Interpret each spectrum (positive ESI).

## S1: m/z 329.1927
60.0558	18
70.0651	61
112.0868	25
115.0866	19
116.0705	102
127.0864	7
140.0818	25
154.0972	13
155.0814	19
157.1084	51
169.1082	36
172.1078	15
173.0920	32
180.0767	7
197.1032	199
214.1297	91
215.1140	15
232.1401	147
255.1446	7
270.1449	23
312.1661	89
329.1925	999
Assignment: Ion C13H25N6O4+, likely [M+H]+ of C13H24N6O4; structure open. Class: Polypeptides. Confidence 1.00. RT = 2.7 min.
Annotated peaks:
329.1925 C13H25N6O4+ (precursor)
312.1661 C13H22N5O4+ (loss of NH3)
270.1449 C12H20N3O4+ (loss of CH5N3)
232.1401 C8H18N5O3+ (loss of C5H7NO)
215.1140 C8H15N4O3+
214.1297 C8H16N5O2+
197.1032 C8H13N4O2+
173.0920 C7H13N2O3+
172.1078 C7H14N3O2+
169.1082 C7H13N4O+
157.1084 C6H13N4O+
155.0814 C7H11N2O2+
154.0972 C7H12N3O+
140.0818 C6H10N3O+
116.0705 C5H10NO2+
115.0866 C5H11N2O+
112.0868 C5H10N3+
70.0651 C4H8N+
Possible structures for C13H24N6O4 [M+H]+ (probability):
Arg-Gly-Pro, NC(N)=NCCCC(N)C(=O)NCC(=O)N1CCCC1C(=O)O (49%)
none of these (51%)

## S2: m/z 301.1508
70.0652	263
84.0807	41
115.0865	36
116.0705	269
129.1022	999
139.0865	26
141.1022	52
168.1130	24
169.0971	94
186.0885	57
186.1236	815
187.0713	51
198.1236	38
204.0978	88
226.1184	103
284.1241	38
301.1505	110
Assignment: Ion C12H21N4O5+, likely [M+H]+ of C12H20N4O5; structure open. Confidence 0.99. RT = 2.6 min.
Annotated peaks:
301.1505 C12H21N4O5+ (precursor)
226.1184 C10H16N3O3+ (loss of C2H5NO2)
204.0978 C7H14N3O4+ (loss of C5H7NO)
187.0713 C7H11N2O4+
186.1236 C8H16N3O2+
169.0971 C8H13N2O2+
141.1022 C7H13N2O+
129.1022 C6H13N2O+
116.0705 C5H10NO2+
84.0807 C5H10N+
70.0652 C4H8N+
Possible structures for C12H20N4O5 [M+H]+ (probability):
Pro-Gln-Gly, NC(=O)CCC(NC(=O)C1CCCN1)C(=O)NCC(=O)O (28%)
none of these (72%)

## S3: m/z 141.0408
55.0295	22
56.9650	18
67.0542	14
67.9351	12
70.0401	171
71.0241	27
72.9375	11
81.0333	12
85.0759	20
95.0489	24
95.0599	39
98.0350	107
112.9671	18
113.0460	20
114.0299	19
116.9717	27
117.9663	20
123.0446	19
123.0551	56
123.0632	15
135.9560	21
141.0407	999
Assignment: The ion is C4H5N4O2+. May be an in-source fragment. Confidence 0.97. RT = 2.7 min.
Annotated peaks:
141.0407 C4H5N4O2+ (precursor)
114.0299 C3H4N3O2+ (loss of HCN)
98.0350 C3H4N3O+ (loss of HNCO)
71.0241 C2H3N2O+ (loss of C2H2N2O)
55.0295 C2H3N2+ (loss of C2H2N2O2)

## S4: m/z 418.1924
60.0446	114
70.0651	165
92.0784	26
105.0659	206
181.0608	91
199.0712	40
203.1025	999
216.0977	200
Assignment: Ion C16H28N5O8+, likely [M+H]+ of C16H27N5O8; structure open. Class: Polypeptides. Confidence 1.00. RT = 2.7 min.
Annotated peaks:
216.0977 C8H14N3O4+
203.1025 C8H15N2O4+
199.0712 C8H11N2O4+
181.0608 C8H9N2O3+
105.0659 C3H9N2O2+
70.0651 C4H8N+
60.0446 C2H6NO+
Possible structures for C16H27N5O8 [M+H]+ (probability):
NC(=O)CCC(NC(=O)C(N)CO)C(=O)N1CCCC1C(=O)NC(CO)C(=O)O (in silico) (19%)
none of these (81%)

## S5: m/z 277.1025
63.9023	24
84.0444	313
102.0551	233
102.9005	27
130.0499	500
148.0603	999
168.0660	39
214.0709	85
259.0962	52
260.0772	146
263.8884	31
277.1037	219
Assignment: Level 2: .gamma.-Glutamyl-L-glutamic Acid | C10H16N2O7 | [M+H]+ | C(CC(=O)O)C(NC(=O)CCC(N)C(=O)O)C(=O)O. RT = 2.6 min.
Annotated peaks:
277.1037 C10H17N2O7+ (precursor)
260.0772 C10H14NO7+ (loss of NH3)
214.0709 C9H12NO5+ (loss of CH5NO2)
168.0660 C8H10NO3+
148.0603 C5H10NO4+ (*NC(CCC(=O)O)C(=O)O)
130.0499 C5H8NO3+ (*C(=O)CCC(N)C(=O)O)
102.0551 C4H8NO2+ (*CCC(N)C(=O)O)
84.0444 C4H6NO+

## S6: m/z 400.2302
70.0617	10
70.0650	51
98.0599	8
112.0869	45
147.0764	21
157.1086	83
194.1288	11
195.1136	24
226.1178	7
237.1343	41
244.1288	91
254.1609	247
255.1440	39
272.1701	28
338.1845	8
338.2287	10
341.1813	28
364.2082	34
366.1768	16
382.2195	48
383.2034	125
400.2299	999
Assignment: Ion C16H30N7O5+, likely [M+H]+ of C16H29N7O5; structure open. Class: Polypeptides. Confidence 0.99. RT = 2.6 min.
Annotated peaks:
400.2299 C16H30N7O5+ (precursor)
383.2034 C16H27N6O5+ (loss of NH3)
382.2195 C16H28N7O4+ (loss of H2O)
364.2082 C16H26N7O3+ (loss of 2 H2O)
341.1813 C15H25N4O5+ (loss of CH5N3)
255.1440 C9H17N7O2+•
254.1609 C11H20N5O2+
244.1288 C10H18N3O4+
237.1343 C11H17N4O2+
195.1136 C10H15N2O2+
194.1288 C10H16N3O+
157.1086 C6H13N4O+
147.0764 C5H11N2O3+
112.0869 C5H10N3+
70.0650 C4H8N+
Possible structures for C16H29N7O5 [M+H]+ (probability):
Arg-Pro-Gln, NC(=O)CCC(NC(=O)C1CCCN1C(=O)C(N)CCCN=C(N)N)C(=O)O (49%)
none of these (51%)

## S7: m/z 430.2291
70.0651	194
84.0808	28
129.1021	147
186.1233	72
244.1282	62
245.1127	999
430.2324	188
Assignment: Ion C18H32N5O7+, likely [M+H]+ of C18H31N5O7; structure open. Confidence 1.00. RT = 2.7 min.
Annotated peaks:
430.2324 C18H32N5O7+ (precursor)
245.1127 C10H17N2O5+
244.1282 C10H18N3O4+
186.1233 C8H16N3O2+
129.1021 C6H13N2O+
70.0651 C4H8N+
Possible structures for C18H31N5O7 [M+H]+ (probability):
NCCCCC(NC(=O)CN)C(=O)N1CCCC1C(=O)NC(CCC(=O)O)C(=O)O (in silico) (19%)
none of these (81%)

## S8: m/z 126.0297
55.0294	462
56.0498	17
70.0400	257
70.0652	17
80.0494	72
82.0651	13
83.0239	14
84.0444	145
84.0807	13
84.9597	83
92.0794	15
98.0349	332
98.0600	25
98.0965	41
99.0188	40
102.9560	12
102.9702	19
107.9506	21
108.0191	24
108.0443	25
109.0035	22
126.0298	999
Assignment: Ion C4H4N3O2+, likely [M+H]+ of C4H3N3O2; structure open. Confidence 0.96. RT = 2.7 min.
Annotated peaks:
126.0298 C4H4N3O2+ (precursor)
109.0035 C4HN2O2+ (loss of NH3)
108.0191 C4H2N3O+ (loss of H2O)
99.0188 C3H3N2O2+ (loss of HCN)
98.0349 C3H4N3O+ (loss of CO)
55.0294 C2H3N2+ (loss of C2HNO2)
Possible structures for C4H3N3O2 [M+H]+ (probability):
5-iminopyrimidine-2,4-dione, N=C1C=NC(=O)NC1=O (11%)
NC1=NC(=O)C(=O)N=C1 (in silico) (4%)
O=c1[nH]c2conc2[nH]1 (in silico) (3%)
4,6-dihydroimidazo[4,5-d][1,3]oxazol-5-one, O=c1[nH]c2ncoc2[nH]1 (3%)
none of these (79%)

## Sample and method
Species: Homo sapiens
This injection: method: LC-MS/MS positive, data-dependent MS2 setting IE1; material: saliva
Project: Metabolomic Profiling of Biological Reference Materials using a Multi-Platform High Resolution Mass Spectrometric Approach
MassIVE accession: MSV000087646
